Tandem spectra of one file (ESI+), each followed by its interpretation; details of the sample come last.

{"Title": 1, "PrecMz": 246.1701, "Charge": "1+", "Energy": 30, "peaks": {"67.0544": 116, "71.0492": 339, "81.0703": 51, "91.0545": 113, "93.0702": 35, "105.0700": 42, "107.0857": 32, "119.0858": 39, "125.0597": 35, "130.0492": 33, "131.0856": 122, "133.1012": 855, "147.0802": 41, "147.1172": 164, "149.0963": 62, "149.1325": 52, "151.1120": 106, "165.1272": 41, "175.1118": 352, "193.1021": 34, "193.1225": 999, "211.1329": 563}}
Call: The ion is C12H24NO4+. RT = 7.0 min.
Peak formulas, by exact mass: 211.1329 C12H19O3+ | 193.1225 C12H17O2+ | 175.1118 C12H15O+ | 165.1272 C11H17O+ | 151.1120 C10H15O+ | 149.1325 C11H17+ | 149.0963 C10H13O+ | 147.1172 C11H15+ | 147.0802 C10H11O+ | 133.1012 C10H13+ | 131.0856 C10H11+ | 105.0700 C8H9+ | 91.0545 C7H7+ | 81.0703 C6H9+ | 71.0492 C4H7O+ | 67.0544 C5H7+

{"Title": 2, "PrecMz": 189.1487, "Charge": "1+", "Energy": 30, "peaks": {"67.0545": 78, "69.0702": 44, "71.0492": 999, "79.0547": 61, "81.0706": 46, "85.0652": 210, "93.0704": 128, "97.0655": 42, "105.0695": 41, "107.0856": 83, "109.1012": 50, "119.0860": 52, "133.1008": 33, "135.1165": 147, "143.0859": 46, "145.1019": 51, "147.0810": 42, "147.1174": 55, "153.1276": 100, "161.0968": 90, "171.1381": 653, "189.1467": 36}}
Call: C10H21O3+; most likely C10H20O3 as [M+H]+. No structure assigned. RT = 7.0 min.
Peak formulas, by exact mass: 189.1467 C10H21O3+ (precursor) | 171.1381 C10H19O2+ | 153.1276 C10H17O+ | 135.1165 C10H15+ | 119.0860 C9H11+ | 109.1012 C8H13+ | 107.0856 C8H11+ | 105.0695 C8H9+ | 97.0655 C6H9O+ | 93.0704 C7H9+ | 85.0652 C5H9O+ | 81.0706 C6H9+ | 79.0547 C6H7+ | 71.0492 C4H7O+ | 69.0702 C5H9+ | 67.0545 C5H7+
Structure candidates for C10H20O3 [M+H]+, most likely first: 10-Hydroxydecanoic acid, O=C(O)CCCCCCCCCO (0.06) | 2,6-Dimethyl-7-octene-2,3,6-triol, C=CC(C)(O)CCC(O)C(C)(C)O (0.04) | something else (0.90)

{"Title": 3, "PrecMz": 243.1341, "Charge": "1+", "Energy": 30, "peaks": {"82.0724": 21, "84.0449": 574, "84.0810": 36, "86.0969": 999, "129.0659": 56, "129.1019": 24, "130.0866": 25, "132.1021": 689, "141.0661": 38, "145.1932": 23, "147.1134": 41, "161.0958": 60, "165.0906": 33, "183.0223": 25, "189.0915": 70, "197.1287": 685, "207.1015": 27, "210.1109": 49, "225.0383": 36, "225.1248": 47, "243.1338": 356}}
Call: The ion is C11H19N2O4+. Class: Carboxylic acids and derivatives. RT = 7.1 min.
Peak formulas, by exact mass: 243.1338 C11H19N2O4+ (precursor) | 197.1287 C10H17N2O2+ | 147.1134 C6H15N2O2+ | 132.1021 C6H14NO2+ | 129.0659 C5H9N2O2+ | 86.0969 C5H12N+ | 84.0449 C4H6NO+

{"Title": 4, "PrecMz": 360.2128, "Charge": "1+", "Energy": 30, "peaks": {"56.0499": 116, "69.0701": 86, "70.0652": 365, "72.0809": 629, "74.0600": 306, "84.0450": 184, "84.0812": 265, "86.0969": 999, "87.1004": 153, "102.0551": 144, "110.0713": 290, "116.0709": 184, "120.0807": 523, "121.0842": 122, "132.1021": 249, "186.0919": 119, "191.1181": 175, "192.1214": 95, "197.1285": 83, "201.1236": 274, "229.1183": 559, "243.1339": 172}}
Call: C16H30N3O6+; most likely C16H29N3O6 as [M+H]+. No structure assigned. RT = 7.0 min.
Peak formulas, by exact mass: 243.1339 C11H19N2O4+ | 229.1183 C10H17N2O4+ | 201.1236 C9H17N2O3+ | 197.1285 C10H17N2O2+ | 191.1181 C11H15N2O+ | 186.0919 C12H12NO+ | 132.1021 C6H14NO2+ | 120.0807 C8H10N+ | 116.0709 C5H10NO2+ | 110.0713 C5H8N3+ | 102.0551 C4H8NO2+ | 86.0969 C5H12N+ | 84.0812 C5H10N+ | 84.0450 C4H6NO+ | 74.0600 C3H8NO+ | 72.0809 C4H10N+ | 70.0652 C4H8N+ | 69.0701 C5H9+ | 56.0499 C3H6N+

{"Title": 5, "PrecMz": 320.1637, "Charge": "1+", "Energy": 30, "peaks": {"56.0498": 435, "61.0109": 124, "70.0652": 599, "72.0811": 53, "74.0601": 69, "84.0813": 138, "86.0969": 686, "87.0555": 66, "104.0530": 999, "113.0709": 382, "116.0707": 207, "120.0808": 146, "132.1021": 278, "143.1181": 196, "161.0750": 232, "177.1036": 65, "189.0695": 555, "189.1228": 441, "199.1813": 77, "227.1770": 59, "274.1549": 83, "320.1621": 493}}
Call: C13H26N3O4S+; most likely C13H25N3O4S as [M+H]+. No structure assigned. Class: Carboxylic acids and derivatives. RT = 7.2 min.
Peak formulas, by exact mass: 320.1621 C13H26N3O4S+ (precursor) | 199.1813 C11H23N2O+ | 189.1228 C8H17N2O3+ | 189.0695 C7H13N2O2S+ | 161.0750 C6H13N2OS+ | 143.1181 C7H15N2O+ | 132.1021 C6H14NO2+ | 120.0808 C8H10N+ | 116.0707 C5H10NO2+ | 113.0709 C5H9N2O+ | 104.0530 C4H10NS+ | 87.0555 C3H7N2O+ | 86.0969 C5H12N+ | 84.0813 C5H10N+ | 74.0601 C3H8NO+ | 72.0811 C4H10N+ | 70.0652 C4H8N+ | 61.0109 C2H5S+ | 56.0498 C3H6N+

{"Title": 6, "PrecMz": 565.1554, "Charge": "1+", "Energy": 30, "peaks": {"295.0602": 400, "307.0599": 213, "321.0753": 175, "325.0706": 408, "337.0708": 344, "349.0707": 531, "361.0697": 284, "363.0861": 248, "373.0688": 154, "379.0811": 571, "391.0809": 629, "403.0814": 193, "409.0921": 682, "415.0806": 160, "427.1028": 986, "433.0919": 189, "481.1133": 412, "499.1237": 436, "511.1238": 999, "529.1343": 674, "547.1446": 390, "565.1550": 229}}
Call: Isoschaftoside, C26H28O14, [M+H]+, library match (level 2). SMILES O=c1cc(-c2ccc(O)cc2)oc2c(C3OC(CO)C(O)C(O)C3O)c(O)c(C3OCC(O)C(O)C3O)c(O)c12 Ambiguous: Schaftoside (O=c1cc(-c2ccc(O)cc2)oc2c(C3OCC(O)C(O)C3O)c(O)c(C3OC(CO)C(O)C(O)C3O)c(O)c12) fits too. RT = 7.0 min.
Peak formulas, by exact mass: 565.1550 C26H29O14+ (precursor) | 547.1446 C26H27O13+ | 529.1343 C26H25O12+ | 511.1238 C26H23O11+ | 499.1237 C25H23O11+ | 481.1133 C25H21O10+ | 433.0919 C24H17O8+ | 427.1028 C22H19O9+ | 403.0814 C23H15O7+ | 337.0708 C19H13O6+ | 325.0706 C18H13O6+ | 321.0753 C19H13O5+ | 307.0599 C18H11O5+ | 295.0602 C17H11O5+

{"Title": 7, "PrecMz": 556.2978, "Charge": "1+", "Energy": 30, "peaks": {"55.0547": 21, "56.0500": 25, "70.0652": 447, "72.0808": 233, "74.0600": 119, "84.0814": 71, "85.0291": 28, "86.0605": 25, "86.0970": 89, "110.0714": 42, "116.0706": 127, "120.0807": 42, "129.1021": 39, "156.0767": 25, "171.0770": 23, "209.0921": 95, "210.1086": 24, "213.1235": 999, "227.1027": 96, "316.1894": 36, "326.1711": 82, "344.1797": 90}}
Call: C25H42N5O9+; most likely C25H41N5O9 as [M+H]+. No structure assigned. Class: Polypeptides. RT = 7.0 min.
Peak formulas, by exact mass: 326.1711 C15H24N3O5+ | 227.1027 C10H15N2O4+ | 213.1235 C10H17N2O3+ | 209.0921 C10H13N2O3+ | 120.0807 C8H10N+ | 116.0706 C5H10NO2+ | 110.0714 C5H8N3+ | 86.0970 C5H12N+ | 84.0814 C5H10N+ | 74.0600 C3H8NO+ | 72.0808 C4H10N+ | 70.0652 C4H8N+
Structure candidates for C25H41N5O9 [M+H]+, most likely first: CC(=O)NC(C(=O)NC(C(=O)NC(C(=O)N1CCCC1C(=O)N1CCCC1C(=O)O)C(C)C)C(C)O)C(C)O (in silico) (0.20) | something else (0.80)

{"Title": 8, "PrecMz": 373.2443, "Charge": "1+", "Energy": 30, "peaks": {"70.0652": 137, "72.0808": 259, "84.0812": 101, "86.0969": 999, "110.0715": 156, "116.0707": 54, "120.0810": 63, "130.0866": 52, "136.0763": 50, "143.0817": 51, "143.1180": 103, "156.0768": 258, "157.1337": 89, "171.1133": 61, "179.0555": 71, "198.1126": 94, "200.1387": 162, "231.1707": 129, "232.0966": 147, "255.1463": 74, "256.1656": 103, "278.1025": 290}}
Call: C17H33N4O5+; most likely C17H32N4O5 as [M+H]+. No structure assigned. RT = 7.0 min.
Peak formulas, by exact mass: 256.1656 C12H22N3O3+ | 255.1463 C11H19N4O3+ | 231.1707 C11H23N2O3+ | 200.1387 C9H18N3O2+ | 198.1126 C10H16NO3+ | 179.0555 C7H7N4O2+ | 171.1133 C8H15N2O2+ | 157.1337 C8H17N2O+ | 156.0768 C6H10N3O2+ | 143.1180 C7H15N2O+ | 143.0817 C6H11N2O2+ | 136.0763 C8H10NO+ | 130.0866 C6H12NO2+ | 120.0810 C8H10N+ | 116.0707 C5H10NO2+ | 110.0715 C5H8N3+ | 86.0969 C5H12N+ | 84.0812 C5H10N+ | 72.0808 C4H10N+ | 70.0652 C4H8N+

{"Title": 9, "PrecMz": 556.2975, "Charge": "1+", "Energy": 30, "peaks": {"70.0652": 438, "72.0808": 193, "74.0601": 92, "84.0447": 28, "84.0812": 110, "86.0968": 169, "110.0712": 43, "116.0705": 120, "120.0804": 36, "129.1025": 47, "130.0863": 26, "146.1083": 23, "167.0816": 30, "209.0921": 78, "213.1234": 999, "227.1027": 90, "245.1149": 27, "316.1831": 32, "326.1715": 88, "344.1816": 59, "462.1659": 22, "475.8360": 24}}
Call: C25H42N5O9+; most likely C25H41N5O9 as [M+H]+. No structure assigned. Class: Polypeptides. RT = 7.1 min.
Peak formulas, by exact mass: 344.1816 C15H26N3O6+ | 326.1715 C15H24N3O5+ | 227.1027 C10H15N2O4+ | 213.1234 C10H17N2O3+ | 209.0921 C10H13N2O3+ | 129.1025 C6H13N2O+ | 116.0705 C5H10NO2+ | 110.0712 C5H8N3+ | 86.0968 C5H12N+ | 84.0812 C5H10N+ | 74.0601 C3H8NO+ | 72.0808 C4H10N+ | 70.0652 C4H8N+
Structure candidates for C25H41N5O9 [M+H]+, most likely first: CC(=O)NC(C(=O)NC(C(=O)NC(C(=O)N1CCCC1C(=O)N1CCCC1C(=O)O)C(C)C)C(C)O)C(C)O (in silico) (0.20) | something else (0.80)

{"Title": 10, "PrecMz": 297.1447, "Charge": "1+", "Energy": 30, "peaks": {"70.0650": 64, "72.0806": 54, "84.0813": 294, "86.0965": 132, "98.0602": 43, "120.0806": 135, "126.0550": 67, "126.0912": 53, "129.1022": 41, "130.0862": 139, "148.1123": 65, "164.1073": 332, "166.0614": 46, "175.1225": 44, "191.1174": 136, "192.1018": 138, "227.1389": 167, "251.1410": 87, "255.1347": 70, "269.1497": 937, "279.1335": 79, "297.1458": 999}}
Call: Tentative composition C14H21N2O5+. RT = 7.0 min.
Peak formulas, by exact mass: 297.1458 C14H21N2O5+ (precursor) | 279.1335 C14H19N2O4+ | 269.1497 C13H21N2O4+ | 255.1347 C12H19N2O4+ | 227.1389 C11H19N2O3+ | 192.1018 C11H14NO2+ | 191.1174 C11H15N2O+ | 175.1225 C11H15N2+ | 164.1073 C10H14NO+ | 148.1123 C10H14N+ | 130.0862 C6H12NO2+ | 129.1022 C6H13N2O+ | 126.0912 C7H12NO+ | 126.0550 C6H8NO2+ | 120.0806 C8H10N+ | 98.0602 C5H8NO+ | 86.0965 C5H12N+ | 84.0813 C5H10N+ | 72.0806 C4H10N+ | 70.0650 C4H8N+

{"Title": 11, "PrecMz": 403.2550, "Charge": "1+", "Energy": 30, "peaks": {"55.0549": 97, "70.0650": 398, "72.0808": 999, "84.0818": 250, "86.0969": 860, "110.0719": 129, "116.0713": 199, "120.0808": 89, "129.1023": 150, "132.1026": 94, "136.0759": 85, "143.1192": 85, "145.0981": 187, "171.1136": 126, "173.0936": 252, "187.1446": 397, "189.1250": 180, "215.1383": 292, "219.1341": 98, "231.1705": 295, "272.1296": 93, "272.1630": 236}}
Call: C18H35N4O6+; most likely C18H34N4O6 as [M+H]+. No structure assigned. Class: Polypeptides. RT = 7.0 min.
Peak formulas, by exact mass: 231.1705 C11H23N2O3+ | 219.1341 C9H19N2O4+ | 215.1383 C10H19N2O3+ | 187.1446 C9H19N2O2+ | 171.1136 C8H15N2O2+ | 145.0981 C6H13N2O2+ | 136.0759 C8H10NO+ | 132.1026 C6H14NO2+ | 129.1023 C6H13N2O+ | 120.0808 C8H10N+ | 116.0713 C5H10NO2+ | 110.0719 C5H8N3+ | 86.0969 C5H12N+ | 84.0818 C5H10N+ | 72.0808 C4H10N+ | 70.0650 C4H8N+ | 55.0549 C4H7+

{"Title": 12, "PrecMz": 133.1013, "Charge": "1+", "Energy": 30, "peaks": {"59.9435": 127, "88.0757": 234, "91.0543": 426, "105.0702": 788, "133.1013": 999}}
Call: The ion is C10H13+. May be an in-source fragment. RT = 6.9 min.
Peak formulas, by exact mass: 133.1013 C10H13+ (precursor) | 105.0702 C8H9+ | 91.0543 C7H7+

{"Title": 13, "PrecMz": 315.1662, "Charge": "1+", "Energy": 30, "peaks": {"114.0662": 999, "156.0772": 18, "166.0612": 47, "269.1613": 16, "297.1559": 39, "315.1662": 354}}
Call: C13H23N4O5+; most likely C13H22N4O5 as [M+H]+. No structure assigned. RT = 6.9 min.
Peak formulas, by exact mass: 315.1662 C13H23N4O5+ (precursor) | 166.0612 C7H8N3O2+ | 114.0662 C4H8N3O+

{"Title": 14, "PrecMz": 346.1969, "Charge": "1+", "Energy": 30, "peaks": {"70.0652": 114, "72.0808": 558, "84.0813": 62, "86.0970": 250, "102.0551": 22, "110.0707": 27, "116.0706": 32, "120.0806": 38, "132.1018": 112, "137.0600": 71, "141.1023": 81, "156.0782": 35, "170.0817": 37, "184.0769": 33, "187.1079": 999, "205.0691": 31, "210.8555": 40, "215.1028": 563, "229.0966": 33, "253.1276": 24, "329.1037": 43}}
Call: C15H28N3O6+; most likely C15H27N3O6 as [M+H]+. No structure assigned. Class: Polypeptides. RT = 7.2 min.
Peak formulas, by exact mass: 215.1028 C9H15N2O4+ | 187.1079 C8H15N2O3+ | 141.1023 C7H13N2O+ | 137.0600 C8H9O2+ | 132.1018 C6H14NO2+ | 86.0970 C5H12N+ | 84.0813 C5H10N+ | 72.0808 C4H10N+ | 70.0652 C4H8N+
Structure candidates for C15H27N3O6 [M+H]+, most likely first: Val-Asp-Ile, CCC(C)C(NC(=O)C(CC(=O)O)NC(=O)C(N)C(C)C)C(=O)O (0.09) | Val-Asp-Leu, CC(C)CC(NC(=O)C(CC(=O)O)NC(=O)C(N)C(C)C)C(=O)O (0.07) | something else (0.84)

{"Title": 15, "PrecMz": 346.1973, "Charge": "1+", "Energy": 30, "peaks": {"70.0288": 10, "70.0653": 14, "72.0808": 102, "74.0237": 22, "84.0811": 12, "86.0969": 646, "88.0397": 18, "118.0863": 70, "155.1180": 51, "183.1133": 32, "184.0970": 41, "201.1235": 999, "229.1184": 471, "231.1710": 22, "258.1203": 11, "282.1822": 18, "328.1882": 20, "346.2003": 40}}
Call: C15H28N3O6+; most likely C15H27N3O6 as [M+H]+. No structure assigned. RT = 7.0 min.
Peak formulas, by exact mass: 346.2003 C15H28N3O6+ (precursor) | 229.1184 C10H17N2O4+ | 201.1235 C9H17N2O3+ | 184.0970 C9H14NO3+ | 155.1180 C8H15N2O+ | 118.0863 C5H12NO2+ | 86.0969 C5H12N+ | 72.0808 C4H10N+
Structure candidates for C15H27N3O6 [M+H]+, most likely first: Leu-Asp-Val, CC(C)CC(N)C(=O)NC(CC(=O)O)C(=O)NC(C(=O)O)C(C)C (0.14) | Asp-Leu-Val, CC(C)CC(NC(=O)C(N)CC(=O)O)C(=O)NC(C(=O)O)C(C)C (0.13) | Asp-Ile-Val, CCC(C)C(NC(=O)C(N)CC(=O)O)C(=O)NC(C(=O)O)C(C)C (0.08) | Ile-Asp-Val, CCC(C)C(N)C(=O)NC(CC(=O)O)C(=O)NC(C(=O)O)C(C)C (0.05) | something else (0.60)

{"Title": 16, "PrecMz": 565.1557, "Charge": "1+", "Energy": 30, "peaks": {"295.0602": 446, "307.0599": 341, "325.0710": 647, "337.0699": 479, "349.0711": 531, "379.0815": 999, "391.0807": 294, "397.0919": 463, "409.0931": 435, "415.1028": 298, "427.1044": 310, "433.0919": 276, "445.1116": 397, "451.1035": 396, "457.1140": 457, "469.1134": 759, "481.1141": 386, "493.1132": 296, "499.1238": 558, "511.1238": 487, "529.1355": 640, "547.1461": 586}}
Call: Isoschaftoside, C26H28O14, [M+H]+, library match (level 2). SMILES O=c1cc(-c2ccc(O)cc2)oc2c(C3OC(CO)C(O)C(O)C3O)c(O)c(C3OCC(O)C(O)C3O)c(O)c12 Alternative with the same formula: Schaftoside (O=c1cc(-c2ccc(O)cc2)oc2c(C3OCC(O)C(O)C3O)c(O)c(C3OC(CO)C(O)C(O)C3O)c(O)c12). (Phenylpropanoids and polyketides / Flavonoids). RT = 7.2 min.
Peak formulas, by exact mass: 547.1461 C26H27O13+ | 529.1355 C26H25O12+ | 511.1238 C26H23O11+ | 499.1238 C25H23O11+ | 493.1132 C26H21O10+ | 481.1141 C25H21O10+ | 469.1134 C24H21O10+ | 457.1140 C23H21O10+ | 451.1035 C24H19O9+ | 433.0919 C24H17O8+ | 397.0919 C21H17O8+ | 337.0699 C19H13O6+ | 325.0710 C18H13O6+ | 307.0599 C18H11O5+ | 295.0602 C17H11O5+

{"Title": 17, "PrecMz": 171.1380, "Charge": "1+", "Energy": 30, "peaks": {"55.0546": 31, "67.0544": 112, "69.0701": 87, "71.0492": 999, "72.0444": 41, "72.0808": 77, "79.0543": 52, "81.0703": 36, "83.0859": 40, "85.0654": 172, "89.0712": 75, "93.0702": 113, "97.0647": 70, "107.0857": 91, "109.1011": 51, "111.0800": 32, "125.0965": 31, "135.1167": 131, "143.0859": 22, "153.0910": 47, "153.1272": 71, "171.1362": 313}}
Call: The ion is C10H19O2+. May be an in-source fragment. RT = 6.9 min.
Peak formulas, by exact mass: 171.1362 C10H19O2+ (precursor) | 153.1272 C10H17O+ | 135.1167 C10H15+ | 109.1011 C8H13+ | 107.0857 C8H11+ | 97.0647 C6H9O+ | 93.0702 C7H9+ | 85.0654 C5H9O+ | 83.0859 C6H11+ | 79.0543 C6H7+ | 71.0492 C4H7O+ | 69.0701 C5H9+ | 67.0544 C5H7+

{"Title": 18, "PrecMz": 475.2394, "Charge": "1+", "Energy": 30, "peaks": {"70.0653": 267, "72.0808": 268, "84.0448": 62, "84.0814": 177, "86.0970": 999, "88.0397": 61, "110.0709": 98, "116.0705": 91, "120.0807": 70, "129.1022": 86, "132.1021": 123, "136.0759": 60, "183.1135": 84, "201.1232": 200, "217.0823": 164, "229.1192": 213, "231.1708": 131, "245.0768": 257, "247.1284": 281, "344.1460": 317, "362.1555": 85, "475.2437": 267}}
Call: C20H35N4O9+; most likely C20H34N4O9 as [M+H]+. No structure assigned. Class: Polypeptides. RT = 7.0 min.
Peak formulas, by exact mass: 475.2437 C20H35N4O9+ (precursor) | 362.1555 C14H24N3O8+ | 344.1460 C14H22N3O7+ | 247.1284 C10H19N2O5+ | 245.0768 C9H13N2O6+ | 231.1708 C11H23N2O3+ | 229.1192 C10H17N2O4+ | 217.0823 C8H13N2O5+ | 201.1232 C9H17N2O3+ | 183.1135 C9H15N2O2+ | 136.0759 C8H10NO+ | 132.1021 C6H14NO2+ | 129.1022 C6H13N2O+ | 120.0807 C8H10N+ | 116.0705 C5H10NO2+ | 110.0709 C5H8N3+ | 88.0397 C3H6NO2+ | 86.0970 C5H12N+ | 84.0814 C5H10N+ | 84.0448 C4H6NO+ | 72.0808 C4H10N+ | 70.0653 C4H8N+

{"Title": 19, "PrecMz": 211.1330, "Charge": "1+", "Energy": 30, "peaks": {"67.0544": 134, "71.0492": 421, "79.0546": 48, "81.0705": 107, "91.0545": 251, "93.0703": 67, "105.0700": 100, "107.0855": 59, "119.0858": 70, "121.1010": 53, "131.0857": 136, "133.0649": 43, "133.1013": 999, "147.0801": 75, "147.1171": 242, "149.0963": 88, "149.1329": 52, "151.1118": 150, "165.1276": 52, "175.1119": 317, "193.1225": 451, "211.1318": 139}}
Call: The ion is C12H19O3+. RT = 7.0 min.
Peak formulas, by exact mass: 211.1318 C12H19O3+ (precursor) | 193.1225 C12H17O2+ | 175.1119 C12H15O+ | 165.1276 C11H17O+ | 151.1118 C10H15O+ | 149.1329 C11H17+ | 149.0963 C10H13O+ | 147.1171 C11H15+ | 147.0801 C10H11O+ | 133.1013 C10H13+ | 133.0649 C9H9O+ | 131.0857 C10H11+ | 121.1010 C9H13+ | 119.0858 C9H11+ | 107.0855 C8H11+ | 105.0700 C8H9+ | 93.0703 C7H9+ | 91.0545 C7H7+ | 81.0705 C6H9+ | 79.0546 C6H7+ | 71.0492 C4H7O+ | 67.0544 C5H7+

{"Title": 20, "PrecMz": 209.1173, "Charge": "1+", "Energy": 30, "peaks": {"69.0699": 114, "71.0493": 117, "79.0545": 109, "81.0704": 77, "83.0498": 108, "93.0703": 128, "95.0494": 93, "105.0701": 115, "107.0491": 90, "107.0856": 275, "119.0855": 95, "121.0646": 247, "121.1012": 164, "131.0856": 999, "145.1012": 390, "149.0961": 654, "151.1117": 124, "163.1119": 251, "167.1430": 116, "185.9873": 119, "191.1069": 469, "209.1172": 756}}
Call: The ion is C12H17O3+. RT = 7.0 min.
Peak formulas, by exact mass: 209.1172 C12H17O3+ (precursor) | 191.1069 C12H15O2+ | 163.1119 C11H15O+ | 151.1117 C10H15O+ | 149.0961 C10H13O+ | 145.1012 C11H13+ | 131.0856 C10H11+ | 121.1012 C9H13+ | 121.0646 C8H9O+ | 119.0855 C9H11+ | 107.0856 C8H11+ | 107.0491 C7H7O+ | 105.0701 C8H9+ | 95.0494 C6H7O+ | 93.0703 C7H9+ | 83.0498 C5H7O+ | 81.0704 C6H9+ | 79.0545 C6H7+ | 71.0493 C4H7O+ | 69.0699 C5H9+

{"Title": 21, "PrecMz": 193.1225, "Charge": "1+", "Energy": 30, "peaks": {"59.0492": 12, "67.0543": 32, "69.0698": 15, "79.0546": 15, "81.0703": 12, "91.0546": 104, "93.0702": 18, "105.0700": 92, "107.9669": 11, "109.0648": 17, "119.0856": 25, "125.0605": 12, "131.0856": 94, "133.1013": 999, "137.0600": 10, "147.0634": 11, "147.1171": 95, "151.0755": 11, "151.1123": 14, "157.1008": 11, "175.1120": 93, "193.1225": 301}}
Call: The ion is C12H17O2+. RT = 7.1 min.
Peak formulas, by exact mass: 193.1225 C12H17O2+ (precursor) | 175.1120 C12H15O+ | 147.1171 C11H15+ | 133.1013 C10H13+ | 131.0856 C10H11+ | 105.0700 C8H9+ | 91.0546 C7H7+

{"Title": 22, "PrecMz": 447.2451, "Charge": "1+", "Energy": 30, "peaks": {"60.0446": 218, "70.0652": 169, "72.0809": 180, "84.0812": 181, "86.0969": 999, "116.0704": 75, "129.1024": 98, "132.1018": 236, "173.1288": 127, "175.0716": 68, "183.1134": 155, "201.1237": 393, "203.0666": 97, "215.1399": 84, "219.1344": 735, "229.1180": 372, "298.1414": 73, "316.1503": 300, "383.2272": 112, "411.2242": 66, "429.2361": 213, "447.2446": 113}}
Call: C19H35N4O8+; most likely C19H34N4O8 as [M+H]+. No structure assigned. Class: Polypeptides. RT = 7.1 min.
Peak formulas, by exact mass: 447.2446 C19H35N4O8+ (precursor) | 429.2361 C19H33N4O7+ | 411.2242 C19H31N4O6+ | 316.1503 C13H22N3O6+ | 229.1180 C10H17N2O4+ | 219.1344 C9H19N2O4+ | 215.1399 C10H19N2O3+ | 203.0666 C7H11N2O5+ | 201.1237 C9H17N2O3+ | 183.1134 C9H15N2O2+ | 175.0716 C6H11N2O4+ | 173.1288 C8H17N2O2+ | 132.1018 C6H14NO2+ | 129.1024 C6H13N2O+ | 116.0704 C5H10NO2+ | 86.0969 C5H12N+ | 84.0812 C5H10N+ | 72.0809 C4H10N+ | 70.0652 C4H8N+ | 60.0446 C2H6NO+
Structure candidates for C19H34N4O8 [M+H]+, most likely first: CCC(C)C(NC(=O)C(CO)NC(=O)C(CC(=O)O)NC(=O)C(N)CC(C)C)C(=O)O (in silico) (0.08) | CC(C)CC(N)C(=O)NC(CC(=O)O)C(=O)NC(CO)C(=O)NC(CC(C)C)C(=O)O (in silico) (0.04) | something else (0.88)

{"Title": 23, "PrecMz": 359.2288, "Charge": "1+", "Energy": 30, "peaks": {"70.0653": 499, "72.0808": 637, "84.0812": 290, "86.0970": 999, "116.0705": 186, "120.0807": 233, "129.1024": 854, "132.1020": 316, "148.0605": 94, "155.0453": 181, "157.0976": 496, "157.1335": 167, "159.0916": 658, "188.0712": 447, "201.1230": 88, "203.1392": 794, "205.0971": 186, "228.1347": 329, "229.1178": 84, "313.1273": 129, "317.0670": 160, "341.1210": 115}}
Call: C16H31N4O5+; most likely C16H30N4O5 as [M+H]+. No structure assigned. RT = 7.2 min.
Peak formulas, by exact mass: 229.1178 C10H17N2O4+ | 228.1347 C10H18N3O3+ | 203.1392 C9H19N2O3+ | 201.1230 C9H17N2O3+ | 188.0712 C11H10NO2+ | 159.0916 C10H11N2+ | 157.1335 C8H17N2O+ | 157.0976 C7H13N2O2+ | 155.0453 C6H7N2O3+ | 148.0605 C5H10NO4+ | 132.1020 C6H14NO2+ | 129.1024 C6H13N2O+ | 120.0807 C8H10N+ | 116.0705 C5H10NO2+ | 86.0970 C5H12N+ | 84.0812 C5H10N+ | 72.0808 C4H10N+ | 70.0653 C4H8N+
Structure candidates for C16H30N4O5 [M+H]+, most likely first: CCC(C)C(NC(=O)C(C)NC(=O)C(NC(=O)CN)C(C)C)C(=O)O (in silico) (0.13) | something else (0.87)

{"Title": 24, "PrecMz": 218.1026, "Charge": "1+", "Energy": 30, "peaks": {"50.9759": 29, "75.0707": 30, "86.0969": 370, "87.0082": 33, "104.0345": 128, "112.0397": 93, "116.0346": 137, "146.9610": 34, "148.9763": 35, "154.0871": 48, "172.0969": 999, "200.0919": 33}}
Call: C9H16NO5+; most likely C9H15NO5 as [M+H]+. No structure assigned. Class: Carboxylic acids and derivatives. RT = 7.1 min.
Peak formulas, by exact mass: 172.0969 C8H14NO3+ | 154.0871 C8H12NO2+ | 116.0346 C4H6NO3+ | 112.0397 C5H6NO2+ | 104.0345 C3H6NO3+ | 86.0969 C5H12N+
Structure candidates for C9H15NO5 [M+H]+, most likely first: 2-[(2-carboxyacetyl)amino]-4-methylpentanoic acid, CC(C)CC(NC(=O)CC(=O)O)C(=O)O (in silico) (0.20) | something else (0.80)

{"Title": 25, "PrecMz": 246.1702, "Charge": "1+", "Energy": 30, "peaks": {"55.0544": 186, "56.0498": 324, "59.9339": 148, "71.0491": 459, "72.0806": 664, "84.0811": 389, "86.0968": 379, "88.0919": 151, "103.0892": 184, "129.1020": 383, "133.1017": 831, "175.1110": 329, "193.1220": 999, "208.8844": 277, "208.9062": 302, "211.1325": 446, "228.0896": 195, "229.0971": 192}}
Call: The ion is C12H24NO4+. RT = 6.9 min.
Peak formulas, by exact mass: 211.1325 C12H19O3+ | 193.1220 C12H17O2+ | 175.1110 C12H15O+ | 133.1017 C10H13+ | 71.0491 C4H7O+ | 55.0544 C4H7+

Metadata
Acquired on: Thermo Q Exactive Orbitrap
Run type: pooled QC
Sample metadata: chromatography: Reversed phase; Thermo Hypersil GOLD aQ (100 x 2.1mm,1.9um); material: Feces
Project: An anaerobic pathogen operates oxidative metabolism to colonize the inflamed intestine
